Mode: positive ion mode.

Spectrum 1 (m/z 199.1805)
strong (>30%): 74.097 [C4H12N+] 100.076 [C5H10NO+ (loss of C6H13N)] 199.181 [precursor]
medium (5-30%): 83.086 [C6H11+] 128.951 135.946 146.962
weak (<5%): 53.017 55.935
Identity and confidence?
C11H23N2O+; most likely C11H22N2O as [M+H]+. No structure assigned. Class: Organic carbonic acids and derivatives. (p = 0.98). RT = 5 s.
Candidates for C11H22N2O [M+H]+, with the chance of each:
  3-cyclohexyl-1,1-diethylurea, CCN(CC)C(=O)NC1CCCCC1 (18%)
  none of these (82%)

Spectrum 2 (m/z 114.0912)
strong (>30%): 72.081 [C4H10N+ (loss of C2H2O)] 114.091 [precursor]
medium (5-30%): 55.055 [C4H7+ (loss of C2H5NO)] 60.045 [C2H6NO+ (loss of C4H6)] 72.045 [C3H6NO+ (loss of C3H6)]
weak (<5%): 70.066 [C4H8N+ (loss of C2H4O)] 72.937 73.084 86.060 [C4H8NO+ (loss of C2H4)] 90.948 96.064 97.076
What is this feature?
The ion is C6H12NO+. Possibly formed in the source. (p = 0.99). RT = 14 s

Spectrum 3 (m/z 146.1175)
strong (>30%): 60.081 [C3H10N+ (loss of C4H6O2)] 87.044 [C4H7O2+ (loss of C3H9N)] 146.118 [precursor]
medium (5-30%): 72.081 [C4H10N+ (loss of C3H6O2)] 84.081 [C5H10N+ (loss of C2H6O2)] 112.112 128.107 [C7H14NO+ (loss of H2O)]
weak (<5%): 58.066 86.060 86.097 88.048 101.060 129.111 129.139 130.086
Which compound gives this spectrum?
The ion is C7H16NO2+. (p = 1.00). RT = 15 s

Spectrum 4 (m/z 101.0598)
strong (>30%): 55.055 [C4H7+ (loss of CH2O2)] 56.050 59.050 [C3H7O+ (loss of C2H2O)] 101.060 [precursor]
medium (5-30%): 72.081 83.049 [C5H7O+ (loss of H2O)]
weak (<5%): 57.034 57.053 82.065
Best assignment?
C5H9O2+; most likely C5H8O2 as [M+H]+. No structure assigned. (p = 0.98). RT = 16 s.
Candidates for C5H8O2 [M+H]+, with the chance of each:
  5-valerolactone, O=C1CCCCO1 (25%)
  4-pentenoic acid, C=CCCC(=O)O (5%)
  Gamma-Valerolactone, CC1CCC(=O)O1 (5%)
  Glutaraldehyde, O=CCCCC=O (3%)
  none of these (62%)

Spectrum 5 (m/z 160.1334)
strong (>30%): 101.060 [C5H9O2+ (loss of C3H9N)] 160.133 [precursor]
medium (5-30%): 55.055 [C4H7+] 60.081 [C3H10N+] 83.049 [C5H7O+ (loss of C3H11NO)] 96.081 [C6H10N+ (loss of C2H8O2)]
weak (<5%): 59.050 70.065 72.081 [C4H10N+ (loss of C4H8O2)] 100.076 102.063 114.091 [C6H12NO+ (loss of C2H6O)] 116.047 126.092 142.087 142.123 [C8H16NO+ (loss of H2O)]
Which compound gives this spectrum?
The ion is C8H18NO2+. Class: Carboxylic acids and derivatives. (p = 1.00). RT = 17 s

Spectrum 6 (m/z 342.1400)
strong (>30%): 85.029 [C4H5O2+] 127.039 [C6H7O3+] 145.050 [C6H9O4+]
medium (5-30%): 69.034 [C4H5O+] 81.034 [C5H5O+] 97.029 [C5H5O2+] 99.045 [C5H7O2+] 109.029 [C6H5O2+] 163.061 [C6H11O5+]
weak (<5%): 61.029 84.081 91.039 103.039 229.072 247.083 271.081 289.092
Identity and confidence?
C12H24NO10+; most likely C12H20O10 as [M+NH4]+. No structure assigned. (p = 0.98). RT = 20 s.
Candidates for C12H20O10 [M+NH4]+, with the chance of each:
  bis-fructose 2',1:2,1'-dianhydride, OCC1OC2(COC3(CO2)OC(CO)C(O)C3O)C(O)C1O (11%)
  OCC1OC(O)C(O)C(O)C1OC1OC2COC(C2O)C1O (10%)
  OCC1OC2OCC3(OCC(O)C(O)C3O)OC2C(O)C1O (10%)
  OCC1OC2OC3C(OC(CO)C(O)C3O)OC2C(O)C1O (10%)
  OCC1OC2OCC3(OC(CO)C(O)C3O)OC2C(O)C1O (9%)
  none of these (50%)

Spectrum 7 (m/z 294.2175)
strong (>30%): 72.081 [C4H10N+] 206.118 [C12H16NO2+ (loss of C4H12N2)] 294.217 [precursor]
medium (5-30%): 107.049 207.121 223.144 [C12H19N2O2+ (loss of C4H9N)] 277.191 [C16H25N2O2+ (loss of NH3)]
weak (<5%): 149.060 [C9H9O2+]
What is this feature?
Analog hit: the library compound | NCCCCNCCCNC(=O)C=Cc1ccccc1 | [M+H]+ | delta +18.0106 | +H2O. Ion formula C16H28N3O2+. Reads as water added: a hydrated form, or a less dehydrated ion of the same compound. The formula is firmer than the structure. RT = 21 s

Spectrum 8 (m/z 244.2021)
strong (>30%): 100.076 [C5H10NO+] 114.092 [C6H12NO+] 244.202 [precursor]
medium (5-30%): 115.087 [C5H11N2O+] 128.107 [C7H14NO+] 157.097 [C7H13N2O2+ (loss of C5H13N)] 158.081 175.108 227.176 [C12H23N2O2+ (loss of NH3)]
weak (<5%): 70.066 [C4H8N+] 71.061 72.045 72.081 86.060 101.079 115.095 116.071 172.108 203.151 214.119 226.192
Best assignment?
The ion is C12H26N3O2+. Class: Carboxylic acids and derivatives. (p = 1.00). RT = 22 s

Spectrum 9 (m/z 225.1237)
strong (>30%): 225.124 [precursor]
medium (5-30%): 109.076 [C6H9N2+] 123.092 [C7H11N2+] 179.118 [C10H15N2O+ (loss of CH2O2)] 181.134 [C10H17N2O+ (loss of CO2)]
weak (<5%): 84.081 [C5H10N+] 85.029 [C4H5O2+] 101.060 [C5H9O2+] 125.071 [C6H9N2O+] 135.092 [C8H11N2+ (loss of C3H6O3)] 136.099 [C8H12N2+•] 153.102 [C8H13N2O+ (loss of C3H4O2)] 163.087 [C9H11N2O+ (loss of C2H6O2)] 181.097 [C9H13N2O2+ (loss of C2H4O)] 209.129
What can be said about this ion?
C11H17N2O3+; most likely C11H16N2O3 as [M+H]+. No structure assigned. (p = 0.70). RT = 23 s

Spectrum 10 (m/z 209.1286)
strong (>30%): 87.044 [C4H7O2+] 123.092 [C7H11N2+ (loss of C4H6O2)] 209.129 [precursor]
medium (5-30%): 86.060 [C4H8NO+] 137.107 [C8H13N2+ (loss of C3H4O2)]
weak (<5%): 72.081 [C4H10N+] 101.060 109.077 124.095 149.108
Which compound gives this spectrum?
The ion is C11H17N2O2+. (p = 0.97). RT = 25 s

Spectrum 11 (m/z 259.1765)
strong (>30%): 115.087 [C5H11N2O+] 171.113 [C8H15N2O2+ (loss of C3H8N2O)] 172.096 [C8H14NO3+ (loss of C3H9N3)] 259.177 [precursor]
medium (5-30%): 70.066 [C4H8N+] 71.061 [C3H7N2+] 72.081 [C4H10N+] 114.092 [C6H12NO+] 116.071 [C5H10NO2+] 126.091 [C7H12NO+] 128.107 [C7H14NO+] 153.102 [C8H13N2O+] 172.109 [C7H14N3O2+ (loss of C4H9NO)] 189.124 [C8H17N2O3+ (loss of C3H6N2)] 203.150 [C8H19N4O2+ (loss of C3H4O)] 228.135 [C10H18N3O3+ (loss of CH5N)]
weak (<5%): 71.050 [C4H7O+] 74.060 [C3H8NO+] 84.081 [C5H10N+] 86.060 [C4H8NO+] 88.087 [C3H10N3+] 100.076 [C5H10NO+] 127.087 [C6H11N2O+] 129.103 [C6H13N2O+] 133.097 [C5H13N2O2+] 158.129 [C7H16N3O+] 173.101 242.187
Identity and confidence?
C11H23N4O3+; most likely C11H22N4O3 as [M+H]+. No structure assigned. Class: Carboxylic acids and derivatives. (p = 0.95). RT = 26 s.
Candidates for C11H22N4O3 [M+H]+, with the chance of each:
  CCC(=O)NC(CCCNC(=NC)NC)C(=O)O (in silico) (15%)
  none of these (85%)

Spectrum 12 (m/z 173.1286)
strong (>30%): 114.091 [C6H12NO+ (*CCCCNC(C)=O)] 131.118 [C6H15N2O+ (loss of C2H2O)]
medium (5-30%): 72.045 [C3H6NO+] 72.081 [C4H10N+] 86.097 [C5H12N+ (loss of C3H5NO2)] 173.129 [precursor]
weak (<5%): 113.108 [C6H13N2+ (loss of C2H4O2)] 115.095 156.139
Annotation?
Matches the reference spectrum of N-(4-acetamidobutyl)acetamide. Formula C8H16N2O2, ion [M+H]+, structure CC(=O)NCCCCNC(C)=O. Compound class: Carboxylic acids and derivatives. RT = 27 s

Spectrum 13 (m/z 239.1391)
strong (>30%): 70.066 [C4H8N+] 195.113 [C10H15N2O2+ (loss of C2H4O)]
medium (5-30%): 98.060 [C5H8NO+] 123.092 [C7H11N2+] 125.071 [C6H9N2O+] 167.118 [C9H15N2O+ (loss of C3H4O2)] 196.116 239.140 [precursor]
weak (<5%): 71.069 113.071 168.122
Which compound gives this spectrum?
The ion is C12H19N2O3+. Class: Carboxylic acids and derivatives. (p = 0.91). RT = 28 s

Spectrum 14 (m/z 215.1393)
strong (>30%): 70.066 [C4H8N+] 72.081 [C4H10N+] 116.071 [C5H10NO2+ (loss of C5H9NO)]
medium (5-30%): 84.081 [C5H10N+] 84.960 100.076 169.061 215.140 [precursor]
weak (<5%): 55.055 [C4H7+] 95.061 113.024 118.087 [C5H12NO2+ (loss of C5H7NO)] 125.071 [C6H9N2O+ (loss of C4H10O2)] 158.928 175.029 176.939 204.934
Annotation?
Level 3: C10H18N2O3 | [M+H]+ | Valylproline or isomer | CC(C)C(N)C(=O)N1CCCC1C(=O)O. (Organic acids and derivatives / Carboxylic acids and derivatives). RT = 28 s

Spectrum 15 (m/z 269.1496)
strong (>30%): 269.150 [precursor]
medium (5-30%): 55.055 [C4H7+] 69.045 [C3H5N2+] 101.060 [C5H9O2+] 152.071 [C8H10NO2+] 169.097 [C8H13N2O2+]
weak (<5%): 50.060 63.931 83.049 [C5H7O+] 92.012 123.092 [C7H11N2+] 136.076 [C8H10NO+] 251.102 254.857
What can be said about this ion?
The ion is C13H21N2O4+. Another ion of the same compound would help confirm this. (p = 0.93). RT = 29 s

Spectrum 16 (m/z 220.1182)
strong (>30%): 90.055 [C3H8NO2+] 202.108 [C9H16NO4+ (loss of H2O)]
medium (5-30%): 60.045 72.045 [C3H6NO+] 85.065 [C5H9O+] 86.097 [C5H12N+] 98.024 [C4H4NO2+] 103.076 [C5H11O2+ (*C(O)C(C)(C)CO)] 116.034 [C4H6NO3+ (*C(=O)NCCC(=O)O)] 124.076 [C7H10NO+ (loss of C2H8O4)] 132.102 142.086 [C7H12NO2+ (loss of C2H6O3)] 173.129 174.113 [C8H16NO3+ (loss of CH2O2)] 184.097 [C9H14NO3+ (loss of 2 H2O)] 220.119 [precursor]
weak (<5%): 57.070 [C4H9+] 69.070 [C5H9+] 95.049 [C6H7O+] 113.060 [C6H9O2+] 166.086 [C9H12NO2+ (loss of 3 H2O)]
Which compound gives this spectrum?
Level 2: pantothenic acid | C9H17NO5 | [M+H]+ | CC(C)(CO)C(O)C(=O)NCCC(=O)O. (Organooxygen compounds). RT = 31 s

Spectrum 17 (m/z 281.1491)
strong (>30%): 72.081 [C4H10N+ valine immonium] 136.076 [C8H10NO+ tyrosine immonium]
medium (5-30%): 55.055 [C4H7+] 76.892 100.076 165.054 [C9H9O3+ (*C(Cc1ccc(O)cc1)C(=O)O)] 182.082 [C9H12NO3+ (*NC(Cc1ccc(O)cc1)C(=O)O)] 254.010 264.124 281.149 [precursor]
Best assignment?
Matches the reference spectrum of Val-Tyr. Formula C14H20N2O4, ion [M+H]+, structure CC(C)C(N)C(=O)NC(Cc1ccc(O)cc1)C(=O)O. Compound class: Organic acids and derivatives > Carboxylic acids and derivatives. RT = 33 s

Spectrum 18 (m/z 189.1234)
strong (>30%): 72.081 [C4H10N+] 86.097 [C5H12N+] 100.076 [C5H10NO+ (loss of C3H7NO2)] 132.102 [C6H14NO2+ (loss of C2H3NO)] 143.118 [C7H15N2O+ (loss of CH2O2)]
medium (5-30%): 171.149
weak (<5%): 65.014 84.081 86.006 112.113 114.091 117.102 [C5H13N2O+ (loss of C3H4O2)]
Best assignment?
C8H17N2O3+; most likely C8H16N2O3 as [M+H]+. No structure assigned. Class: Carboxylic acids and derivatives. (p = 0.95). RT = 35 s.
Candidates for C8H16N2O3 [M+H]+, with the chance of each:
  Gly-Ile, CCC(C)C(NC(=O)CN)C(=O)O (14%)
  Gly-Leu, CC(C)CC(NC(=O)CN)C(=O)O (7%)
  none of these (79%)

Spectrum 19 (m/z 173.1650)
strong (>30%): 72.081 [C4H10N+] 114.092 [C6H12NO+ (loss of C3H9N)] 156.139 [C9H18NO+ (loss of NH3)]
medium (5-30%): 57.070 [C4H9+] 85.065 [C5H9O+ (loss of C4H12N2)] 131.118 [C6H15N2O+ (loss of C3H6)] 157.142 173.165 [precursor]
weak (<5%): 86.097 [C5H12N+ (loss of C4H9NO)] 102.092 149.940
Identity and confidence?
C9H21N2O+; most likely C9H20N2O as [M+H]+. No structure assigned. Class: Carboximidic acids and derivatives. (p = 0.98). RT = 35 s

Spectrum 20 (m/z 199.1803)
strong (>30%): 74.097 [C4H12N+] 100.076 [C5H10NO+ (loss of C6H13N)] 199.181 [precursor]
medium (5-30%): 72.045 [C3H6NO+] 95.086 [C7H11+] 128.951 135.946 146.962 158.961
weak (<5%): 70.065 111.084
Which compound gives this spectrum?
C11H23N2O+; most likely C11H22N2O as [M+H]+. No structure assigned. Class: Organic carbonic acids and derivatives. (p = 0.98). RT = 41 s.
Candidates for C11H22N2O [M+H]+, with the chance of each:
  3-cyclohexyl-1,1-diethylurea, CCN(CC)C(=O)NC1CCCCC1 (18%)
  none of these (82%)

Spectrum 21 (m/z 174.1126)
strong (>30%): 100.076 [C5H10NO+ (loss of C3H6O2)]
medium (5-30%): 72.081 [C4H10N+] 114.092 [C6H12NO+ (loss of C2H4O2)] 132.081 151.938 156.139 174.112 [precursor]
weak (<5%): 57.034 108.062 108.070 111.143
What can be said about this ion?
C8H16NO3+; most likely C8H15NO3 as [M+H]+. No structure assigned. (p = 0.94). RT = 50 s.
Candidates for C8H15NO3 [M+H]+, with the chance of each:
  methyl 3-morpholin-4-ylpropanoate, COC(=O)CCN1CCOCC1 (12%)
  (4-methylmorpholin-2-yl) propanoate, CCC(=O)OC1CN(C)CCO1 (3%)
  none of these (85%)

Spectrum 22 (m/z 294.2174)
strong (>30%): 72.081 [C4H10N+] 206.118 [C12H16NO2+ (loss of C4H12N2)]
medium (5-30%): 107.049 [C7H7O+] 277.192 [C16H25N2O2+ (loss of NH3)] 294.217 [precursor]
weak (<5%): 112.112 [C7H14N+] 125.089 149.060 203.868
Which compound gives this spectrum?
C16H28N3O2+; most likely C16H27N3O2 as [M+H]+. No structure assigned. Class: Phenols. (p = 0.99). RT = 52 s.
Candidates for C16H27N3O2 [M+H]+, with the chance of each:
  NCCCCNCCCNC(=O)CCc1ccc(O)cc1 (in silico) (19%)
  NCCCNCCCCNC(=O)CCc1ccc(O)cc1 (in silico) (5%)
  none of these (76%)

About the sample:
Organism: Rattus norvegicus
Mass spectrometer: Q Exactive
Preparation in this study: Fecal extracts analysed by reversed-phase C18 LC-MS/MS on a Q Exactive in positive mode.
Treatment: prebiotic diet
Material: feces
Setting: chronic disruption of rhythms
Dataset: ONR Primary - Rat - fecal
